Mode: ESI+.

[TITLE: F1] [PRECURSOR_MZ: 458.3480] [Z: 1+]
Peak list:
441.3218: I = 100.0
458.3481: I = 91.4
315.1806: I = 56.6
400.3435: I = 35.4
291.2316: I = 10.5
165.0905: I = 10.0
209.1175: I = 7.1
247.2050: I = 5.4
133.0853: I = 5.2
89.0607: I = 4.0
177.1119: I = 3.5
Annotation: The ion is C25H48NO6+. Retention 1.5 min.
Peak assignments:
- 458.3481 = precursor
- 441.3218 = C25H45O6+
- 400.3435 = C23H46NO4+
- 315.1806 = C16H27O6+
- 247.2050 = C17H27O+
- 209.1175 = C12H17O3+
- 165.0905 = C10H13O2+

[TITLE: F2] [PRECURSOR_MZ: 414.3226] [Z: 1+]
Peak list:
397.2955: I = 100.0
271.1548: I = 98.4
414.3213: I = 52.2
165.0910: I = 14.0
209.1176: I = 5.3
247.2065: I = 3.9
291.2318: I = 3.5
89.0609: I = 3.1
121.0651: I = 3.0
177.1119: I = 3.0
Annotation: Ion C23H44NO5+, likely [M+NH4]+ of C23H40O5; structure open. Retention 1.6 min.
Possible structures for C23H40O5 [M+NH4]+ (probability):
- 30% CCCCCCC(C)(C)c1ccc(OCCOCCOCCOCCO)cc1
- 70% none of these
Peak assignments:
- 414.3213 = precursor
- 397.2955 = C23H41O5+
- 271.1548 = C14H23O5+
- 209.1176 = C12H17O3+
- 165.0910 = C10H13O2+

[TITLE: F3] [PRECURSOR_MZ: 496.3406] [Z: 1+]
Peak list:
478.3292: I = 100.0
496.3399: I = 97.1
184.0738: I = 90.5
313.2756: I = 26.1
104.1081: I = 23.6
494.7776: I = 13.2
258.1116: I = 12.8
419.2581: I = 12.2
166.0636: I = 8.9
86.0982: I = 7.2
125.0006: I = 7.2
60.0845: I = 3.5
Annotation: LPC 16:0, C24H50NO7P, [M+H]+; lysophosphatidylcholine by its class-specific fragments. Retention 1.6 min.
Peak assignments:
- 496.3399 = precursor
- 478.3292 = C24H49NO6P+
- 419.2581 = C21H40O6P+
- 313.2756 = C19H37O3+
- 184.0738 = C5H15NO4P+
- 166.0636 = C5H13NO3P+
- 125.0006 = C2H6O4P+
- 104.1081 = C5H14NO+

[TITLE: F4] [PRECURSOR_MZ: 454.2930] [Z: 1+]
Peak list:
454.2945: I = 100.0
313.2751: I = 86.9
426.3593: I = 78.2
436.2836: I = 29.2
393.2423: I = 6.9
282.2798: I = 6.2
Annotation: Lipid: LPE 16:0 (C21H44NO7P, [M+H]+). Retention 1.7 min.
Peak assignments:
- 454.2945 = precursor
- 436.2836 = C21H43NO6P+
- 393.2423 = C19H38O6P+
- 313.2751 = C19H37O3+
- 282.2798 = C18H36NO+

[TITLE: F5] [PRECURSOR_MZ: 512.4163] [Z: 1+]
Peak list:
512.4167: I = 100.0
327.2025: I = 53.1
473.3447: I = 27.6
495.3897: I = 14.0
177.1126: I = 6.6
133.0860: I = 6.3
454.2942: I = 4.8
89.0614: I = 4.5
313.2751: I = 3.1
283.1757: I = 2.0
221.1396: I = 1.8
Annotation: Ion C26H58NO8+, likely [M+NH4]+ of C26H54O8; structure open. Retention 1.7 min.
Possible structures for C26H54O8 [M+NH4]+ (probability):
- 18% Dodecylheptaglycol, CCCCCCCCCCCCOCCOCCOCCOCCOCCOCCOCCO
- 7% CCCCCCCCCCC(C)OCCOCCOCCOCCOCCOCCOCCO (in silico)
- 6% CCCCCCCC(CCCC)OCCOCCOCCOCCOCCOCCOCCO
- 69% none of these
Peak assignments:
- 512.4167 = precursor
- 495.3897 = C26H55O8+
- 327.2025 = C14H31O8+
- 177.1126 = C8H17O4+
- 133.0860 = C6H13O3+

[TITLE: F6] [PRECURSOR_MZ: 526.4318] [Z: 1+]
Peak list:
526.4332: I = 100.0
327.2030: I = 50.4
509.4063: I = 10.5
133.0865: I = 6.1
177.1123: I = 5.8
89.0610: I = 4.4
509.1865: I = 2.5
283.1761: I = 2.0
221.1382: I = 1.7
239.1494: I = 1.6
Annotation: Ion C27H60NO8+, likely [M+NH4]+ of C27H56O8; structure open. Likely class: Organooxygen compounds. Retention 2.0 min.
Peak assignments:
- 526.4332 = precursor
- 509.4063 = C27H57O8+
- 327.2030 = C14H31O8+

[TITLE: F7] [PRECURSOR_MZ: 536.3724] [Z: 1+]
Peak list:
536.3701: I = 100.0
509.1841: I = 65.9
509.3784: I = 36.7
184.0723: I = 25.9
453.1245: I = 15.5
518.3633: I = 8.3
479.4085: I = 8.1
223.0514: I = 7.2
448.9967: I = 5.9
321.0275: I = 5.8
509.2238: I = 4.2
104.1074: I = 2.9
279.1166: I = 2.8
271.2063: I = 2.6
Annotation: Level 3: LPC 19:1 | C27H54NO7P | [M+H]+. Retention 2.1 min.
Peak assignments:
- 536.3701 = precursor
- 518.3633 = C27H53NO6P+
- 223.0514 = C11H12O3P+
- 184.0723 = C9H12O4+•
- 104.1074 = C5H14NO+

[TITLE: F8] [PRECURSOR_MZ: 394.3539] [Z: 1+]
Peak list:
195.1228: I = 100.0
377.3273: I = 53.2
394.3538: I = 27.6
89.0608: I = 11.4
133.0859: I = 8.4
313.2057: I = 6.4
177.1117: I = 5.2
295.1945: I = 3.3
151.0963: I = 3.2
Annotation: Ion C21H48NO5+, likely [M+NH4]+ of C21H44O5; structure open. Likely class: Organooxygen compounds. Retention 2.2 min.
Possible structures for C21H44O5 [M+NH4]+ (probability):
- 26% 2-[2-[2-(2-tridecoxyethoxy)ethoxy]ethoxy]ethanol, CCCCCCCCCCCCCOCCOCCOCCOCCO
- 3% 2-[2-[2-[2-(11-methyldodecoxy)ethoxy]ethoxy]ethoxy]ethanol, CC(C)CCCCCCCCCCOCCOCCOCCOCCO
- 71% none of these
Peak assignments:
- 394.3538 = precursor
- 377.3273 = C21H45O5+
- 195.1228 = C8H19O5+

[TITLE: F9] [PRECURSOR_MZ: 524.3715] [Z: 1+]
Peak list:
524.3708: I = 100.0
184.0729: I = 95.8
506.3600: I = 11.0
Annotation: The ion is C26H55NO7P+. Retention 2.2 min.
Peak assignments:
- 524.3708 = precursor
- 506.3600 = C26H53NO6P+
- 184.0729 = C5H15NO4P+

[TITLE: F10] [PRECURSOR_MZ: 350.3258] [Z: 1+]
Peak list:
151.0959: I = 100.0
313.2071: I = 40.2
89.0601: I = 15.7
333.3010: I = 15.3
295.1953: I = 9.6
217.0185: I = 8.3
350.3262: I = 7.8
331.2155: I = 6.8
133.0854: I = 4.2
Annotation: Ion C19H44NO4+, likely [M+NH4]+ of C19H40O4; structure open. Retention 2.3 min.
Possible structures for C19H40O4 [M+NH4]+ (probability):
- 50% 2-[2-(2-tridecoxyethoxy)ethoxy]ethanol, CCCCCCCCCCCCCOCCOCCOCCO
- 50% none of these
Peak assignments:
- 350.3262 = precursor
- 333.3010 = C19H41O4+
- 151.0959 = C6H15O4+

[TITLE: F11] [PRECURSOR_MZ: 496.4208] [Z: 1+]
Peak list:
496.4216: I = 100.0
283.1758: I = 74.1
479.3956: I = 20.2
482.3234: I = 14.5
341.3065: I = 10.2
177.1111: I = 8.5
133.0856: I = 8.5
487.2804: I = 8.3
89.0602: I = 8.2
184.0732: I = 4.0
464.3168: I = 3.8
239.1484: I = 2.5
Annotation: Ion C26H58NO7+, likely [M+NH4]+ of C26H54O7; structure open. Likely class: Organooxygen compounds. Retention 2.4 min.
Possible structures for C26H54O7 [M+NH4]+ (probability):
- 30% 3,6,9,12,15,18-Hexaoxadotriacontan-1-ol, CCCCCCCCCCCCCCOCCOCCOCCOCCOCCOCCO
- 7% CCCCCCCCCCCCC(C)OCCOCCOCCOCCOCCOCCO (in silico)
- 63% none of these
Peak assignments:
- 496.4216 = precursor
- 479.3956 = C26H55O7+
- 283.1758 = C12H27O7+

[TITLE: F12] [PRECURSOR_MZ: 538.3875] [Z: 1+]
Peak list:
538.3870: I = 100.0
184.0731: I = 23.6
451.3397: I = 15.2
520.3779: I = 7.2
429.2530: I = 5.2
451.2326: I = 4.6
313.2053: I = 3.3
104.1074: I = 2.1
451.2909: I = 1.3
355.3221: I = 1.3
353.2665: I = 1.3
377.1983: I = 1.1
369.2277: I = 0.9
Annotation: lysophosphatidylcholine; LPC 19:0; C27H56NO7P; [M+H]+. The spectrum gives chain length, not branching or attachment site. Retention 2.7 min.
Peak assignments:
- 538.3870 = precursor
- 520.3779 = C27H55NO6P+
- 355.3221 = C22H43O3+
- 184.0731 = C5H15NO4P+
- 104.1074 = C5H14NO+

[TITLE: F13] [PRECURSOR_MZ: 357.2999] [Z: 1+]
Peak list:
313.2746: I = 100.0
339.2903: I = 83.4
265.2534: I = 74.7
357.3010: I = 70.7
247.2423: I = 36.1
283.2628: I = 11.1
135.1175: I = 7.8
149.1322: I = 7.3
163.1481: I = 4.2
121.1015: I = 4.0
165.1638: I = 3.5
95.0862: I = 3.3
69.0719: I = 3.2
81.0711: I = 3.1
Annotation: Ion C21H41O4+, likely [M+H]+ of C21H40O4; structure open. Likely class: Glycerolipids. Retention 2.8 min.
Peak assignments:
- 357.3010 = precursor
- 339.2903 = C21H39O3+
- 313.2746 = C19H37O3+
- 283.2628 = C18H35O2+
- 265.2534 = C18H33O+
- 247.2423 = C18H31+
- 163.1481 = C12H19+
- 149.1322 = C11H17+
- 135.1175 = C10H15+

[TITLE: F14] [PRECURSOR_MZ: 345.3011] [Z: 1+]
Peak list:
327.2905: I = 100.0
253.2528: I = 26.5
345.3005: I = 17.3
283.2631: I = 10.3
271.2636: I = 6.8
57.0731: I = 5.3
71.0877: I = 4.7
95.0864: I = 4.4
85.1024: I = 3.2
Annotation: The ion is C20H41O4+. Retention 3.2 min.
Peak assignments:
- 345.3005 = precursor
- 327.2905 = C20H39O3+
- 283.2631 = C18H35O2+
- 271.2636 = C17H35O2+
- 253.2528 = C17H33O+
- 95.0864 = C7H11+

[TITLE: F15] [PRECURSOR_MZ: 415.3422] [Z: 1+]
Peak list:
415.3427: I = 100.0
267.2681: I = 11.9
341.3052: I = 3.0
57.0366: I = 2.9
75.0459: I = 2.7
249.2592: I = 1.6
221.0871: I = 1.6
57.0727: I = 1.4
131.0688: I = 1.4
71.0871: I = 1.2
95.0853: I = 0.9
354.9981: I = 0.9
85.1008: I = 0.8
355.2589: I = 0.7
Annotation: The ion is C24H47O5+. This ion alone may not settle the call. Retention 3.4 min.
Peak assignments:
- 415.3427 = precursor
- 341.3052 = C21H41O3+
- 267.2681 = C18H35O+
- 249.2592 = C18H33+
- 95.0853 = C7H11+
- 85.1008 = C6H13+

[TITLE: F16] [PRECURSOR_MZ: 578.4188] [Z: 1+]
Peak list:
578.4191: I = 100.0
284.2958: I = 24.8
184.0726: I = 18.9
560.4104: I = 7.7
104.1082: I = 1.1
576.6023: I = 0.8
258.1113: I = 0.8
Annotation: LPC 22:1, C30H60NO7P, [M+H]+; lysophosphatidylcholine by its class-specific fragments. Retention 3.4 min.
Peak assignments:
- 578.4191 = precursor
- 560.4104 = C30H59NO6P+
- 284.2958 = C18H38NO+
- 184.0726 = C9H12O4+•
- 104.1082 = C5H14NO+

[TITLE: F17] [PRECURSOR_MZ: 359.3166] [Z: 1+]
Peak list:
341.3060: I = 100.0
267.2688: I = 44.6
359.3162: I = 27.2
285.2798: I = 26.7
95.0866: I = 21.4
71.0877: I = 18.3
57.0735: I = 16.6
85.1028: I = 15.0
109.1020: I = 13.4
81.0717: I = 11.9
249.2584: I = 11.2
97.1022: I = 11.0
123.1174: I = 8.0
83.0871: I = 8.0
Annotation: Level 3: C21H42O4 | [M+H]+ | MG 18:0 or isomer. Retention 3.6 min.
Peak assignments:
- 359.3162 = precursor
- 341.3060 = C21H41O3+
- 285.2798 = C18H37O2+
- 267.2688 = C18H35O+
- 249.2584 = C18H33+
- 123.1174 = C9H15+
- 109.1020 = C8H13+
- 97.1022 = C7H13+
- 95.0866 = C7H11+

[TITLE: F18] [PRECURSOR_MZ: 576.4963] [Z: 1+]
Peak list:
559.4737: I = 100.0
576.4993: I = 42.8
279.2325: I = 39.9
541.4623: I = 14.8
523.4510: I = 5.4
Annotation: Ion C36H66NO4+, likely [M+NH4]+ of C36H62O4; structure open. Retention 4.3 min.
Peak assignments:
- 576.4993 = precursor
- 559.4737 = C36H63O4+
- 541.4623 = C36H61O3+
- 523.4510 = C36H59O2+
- 279.2325 = C18H31O2+

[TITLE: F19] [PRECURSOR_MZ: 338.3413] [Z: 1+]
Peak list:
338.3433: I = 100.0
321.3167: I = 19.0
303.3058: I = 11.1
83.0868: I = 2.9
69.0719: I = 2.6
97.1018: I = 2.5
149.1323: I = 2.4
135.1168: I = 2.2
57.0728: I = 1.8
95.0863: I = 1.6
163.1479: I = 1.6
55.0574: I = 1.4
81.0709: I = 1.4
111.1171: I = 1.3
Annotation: The ion is C22H44NO+. Retention 4.5 min.
Peak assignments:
- 338.3433 = precursor
- 321.3167 = C22H41O+
- 303.3058 = C22H39+
- 163.1479 = C12H19+
- 149.1323 = C11H17+
- 135.1168 = C10H15+
- 111.1171 = C8H15+
- 97.1018 = C7H13+
- 95.0863 = C7H11+
- 81.0709 = C6H9+

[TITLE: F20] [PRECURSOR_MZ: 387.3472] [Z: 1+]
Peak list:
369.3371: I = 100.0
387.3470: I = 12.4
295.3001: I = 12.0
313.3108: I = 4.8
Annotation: The ion is C23H47O4+. Retention 4.6 min.
Peak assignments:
- 387.3470 = precursor
- 369.3371 = C23H45O3+
- 313.3108 = C20H41O2+
- 295.3001 = C20H39O+

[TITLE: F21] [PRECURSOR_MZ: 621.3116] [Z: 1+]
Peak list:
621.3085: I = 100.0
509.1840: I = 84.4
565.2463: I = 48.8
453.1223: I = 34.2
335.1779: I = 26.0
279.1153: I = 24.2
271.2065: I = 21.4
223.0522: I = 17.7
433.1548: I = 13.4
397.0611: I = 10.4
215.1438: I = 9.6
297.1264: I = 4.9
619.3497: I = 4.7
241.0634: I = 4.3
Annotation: Ion C33H51O7P2+, likely [M+H]+ of C33H50O7P2; structure open. Retention 4.7 min.
Possible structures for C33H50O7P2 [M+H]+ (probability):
- 30% CC(C)(C)c1ccc(OP2OCC3(CO2)COP(=O)(Oc2ccc(C(C)(C)C)cc2C(C)(C)C)OC3)c(C(C)(C)C)c1
- 4% CC(C)(C)c1ccc(OP2(=O)OCC3(CO2)COP(=O)(c2ccc(C(C)(C)C)cc2C(C)(C)C)OC3)c(C(C)(C)C)c1 (in silico)
- 66% none of these
Peak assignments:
- 621.3085 = precursor
- 565.2463 = C29H43O7P2+
- 509.1840 = C25H35O7P2+
- 453.1223 = C21H27O7P2+
- 433.1548 = C19H31O7P2+
- 397.0611 = C17H19O7P2+
- 335.1779 = C19H28O3P+
- 279.1153 = C15H20O3P+
- 271.2065 = C19H27O+
- 241.0634 = C11H14O4P+
- 223.0522 = C11H12O3P+
- 215.1438 = C15H19O+

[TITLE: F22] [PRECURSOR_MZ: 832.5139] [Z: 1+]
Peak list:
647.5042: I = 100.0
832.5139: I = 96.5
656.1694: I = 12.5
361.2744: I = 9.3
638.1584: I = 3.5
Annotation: PS 40:8, C46H74NO10P, [M+H]+; phosphatidylserine by its class-specific fragments. Retention 4.9 min.
Peak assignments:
- 832.5139 = precursor
- 361.2744 = C23H37O3+

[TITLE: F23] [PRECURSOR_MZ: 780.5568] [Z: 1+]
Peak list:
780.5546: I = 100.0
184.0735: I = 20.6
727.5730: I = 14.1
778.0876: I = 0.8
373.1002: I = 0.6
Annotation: [M+H]+ of PC 36:5, C44H78NO8P (rule-based lipid annotation). Retention 5.5 min.
Peak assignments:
- 780.5546 = precursor
- 184.0735 = C5H15NO4P+

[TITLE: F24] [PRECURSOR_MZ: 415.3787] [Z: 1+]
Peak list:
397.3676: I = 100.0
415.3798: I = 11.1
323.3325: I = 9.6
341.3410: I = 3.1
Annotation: The ion is C25H51O4+. Likely class: Glycerolipids. Retention 5.5 min.
Peak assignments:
- 415.3798 = precursor
- 397.3676 = C25H49O3+
- 323.3325 = C22H43O+

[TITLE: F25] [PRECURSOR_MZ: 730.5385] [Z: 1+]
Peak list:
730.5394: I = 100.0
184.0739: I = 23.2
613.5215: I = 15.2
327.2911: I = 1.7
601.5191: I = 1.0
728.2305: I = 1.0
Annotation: Level 3: PC 32:2 | C40H76NO8P | [M+H]+. Retention 5.6 min.
Peak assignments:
- 730.5394 = precursor
- 601.5191 = C39H69O4+
- 327.2911 = C20H39O3+
- 184.0739 = C5H15NO4P+

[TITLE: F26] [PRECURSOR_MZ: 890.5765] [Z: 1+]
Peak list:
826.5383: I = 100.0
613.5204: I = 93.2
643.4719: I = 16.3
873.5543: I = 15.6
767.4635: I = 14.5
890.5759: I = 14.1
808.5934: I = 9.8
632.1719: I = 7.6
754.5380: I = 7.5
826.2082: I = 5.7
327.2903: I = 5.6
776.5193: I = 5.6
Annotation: Level 3: PI 37:4 | C46H81O13P | [M+NH4]+. Retention 5.6 min.
Peak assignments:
- 890.5759 = precursor
- 873.5543 = C46H82O13P+
- 826.5383 = C45H79O11P+•
- 808.5934 = C46H82NO10+
- 767.4635 = C37H70NO13P+•
- 754.5380 = C42H77NO8P+
- 643.4719 = C36H68O7P+
- 613.5204 = C40H69O4+
- 327.2903 = C20H39O3+

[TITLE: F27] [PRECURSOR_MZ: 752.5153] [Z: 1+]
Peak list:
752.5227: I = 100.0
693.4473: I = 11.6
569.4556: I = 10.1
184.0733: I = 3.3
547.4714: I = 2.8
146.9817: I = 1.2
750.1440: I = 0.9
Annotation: Ion C40H76NNaO8P+, likely [M+Na]+ of C40H76NO8P; structure open. Retention 5.6 min.
Peak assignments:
- 752.5227 = precursor
- 693.4473 = C37H67NaO8P+
- 146.9817 = C2H5NaO4P+

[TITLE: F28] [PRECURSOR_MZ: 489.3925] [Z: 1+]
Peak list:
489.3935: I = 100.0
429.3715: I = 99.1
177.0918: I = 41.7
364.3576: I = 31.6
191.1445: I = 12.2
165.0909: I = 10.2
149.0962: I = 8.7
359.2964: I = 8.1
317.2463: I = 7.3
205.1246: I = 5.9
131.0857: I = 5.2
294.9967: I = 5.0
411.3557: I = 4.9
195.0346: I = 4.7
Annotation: The ion is C31H53O4+. Retention 5.7 min.
Peak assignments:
- 489.3935 = precursor
- 429.3715 = C29H49O2+
- 359.2964 = C24H39O2+
- 191.1445 = C13H19O+
- 177.0918 = C11H13O2+
- 165.0909 = C10H13O2+
- 149.0962 = C10H13O+
- 131.0857 = C10H11+

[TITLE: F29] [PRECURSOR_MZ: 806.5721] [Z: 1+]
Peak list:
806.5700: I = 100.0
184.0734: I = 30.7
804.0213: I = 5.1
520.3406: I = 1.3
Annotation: PC 38:6, C46H80NO8P, [M+H]+; phosphatidylcholine by its class-specific fragments. Sum composition; the individual chains are not resolved. Retention 5.8 min.
Peak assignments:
- 806.5700 = precursor
- 520.3406 = C26H51NO7P+
- 184.0734 = C5H15NO4P+

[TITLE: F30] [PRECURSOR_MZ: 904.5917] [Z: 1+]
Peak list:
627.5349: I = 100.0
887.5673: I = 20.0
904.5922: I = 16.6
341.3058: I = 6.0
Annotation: [M+NH4]+ of PI 38:4, C47H83O13P (rule-based lipid annotation). Retention 5.9 min.
Peak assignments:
- 904.5922 = precursor
- 887.5673 = C47H84O13P+
- 627.5349 = C41H71O4+
- 341.3058 = C21H41O3+

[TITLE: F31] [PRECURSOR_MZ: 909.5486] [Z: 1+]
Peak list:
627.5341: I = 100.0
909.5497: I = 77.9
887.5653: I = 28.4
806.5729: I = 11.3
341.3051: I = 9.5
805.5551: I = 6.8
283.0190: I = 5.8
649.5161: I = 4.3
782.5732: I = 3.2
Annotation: [M+Na]+ of PI 38:4, C47H83O13P. This ion alone may not settle the call. Retention 5.9 min.
Peak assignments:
- 909.5497 = precursor
- 341.3051 = C21H41O3+
- 283.0190 = C6H13NaO9P+

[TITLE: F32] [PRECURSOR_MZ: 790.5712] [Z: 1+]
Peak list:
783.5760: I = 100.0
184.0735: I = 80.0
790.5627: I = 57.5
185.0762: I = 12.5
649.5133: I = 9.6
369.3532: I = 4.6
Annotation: [M+H]+ of PC O-38:7, C46H80NO7P (rule-based lipid annotation). Retention 5.9 min.
Peak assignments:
- 369.3532 = C27H45+
- 184.0735 = C5H15NO4P+

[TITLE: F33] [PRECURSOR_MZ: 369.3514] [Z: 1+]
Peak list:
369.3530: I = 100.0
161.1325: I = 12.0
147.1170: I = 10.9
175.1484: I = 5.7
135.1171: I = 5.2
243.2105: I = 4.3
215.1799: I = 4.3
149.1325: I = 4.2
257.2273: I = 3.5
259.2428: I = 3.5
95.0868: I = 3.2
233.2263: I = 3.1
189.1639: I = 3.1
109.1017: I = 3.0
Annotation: The ion is C27H45+. Likely class: Steroids and steroid derivatives. Retention 6.0 min.
Peak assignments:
- 369.3530 = precursor
- 259.2428 = C19H31+
- 257.2273 = C19H29+
- 243.2105 = C18H27+
- 233.2263 = C17H29+
- 215.1799 = C16H23+
- 189.1639 = C14H21+
- 175.1484 = C13H19+
- 161.1325 = C12H17+
- 149.1325 = C11H17+
- 147.1170 = C11H15+
- 135.1171 = C10H15+
- 109.1017 = C8H13+

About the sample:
Organism: Mus musculus
Study design: Agouti mouse dams were fed control, Mediterranean or western diets before and during pregnancy and lactation. Plasma lipidomics of offspring at about 10 months of age tests whether prenatal diet changes lipid composition and metabolic risk.
Time: 10.4 months of age
Material: plasma
Treatment: Mediterranean diet (maternal)
Method: QTOF positive mode
Dataset: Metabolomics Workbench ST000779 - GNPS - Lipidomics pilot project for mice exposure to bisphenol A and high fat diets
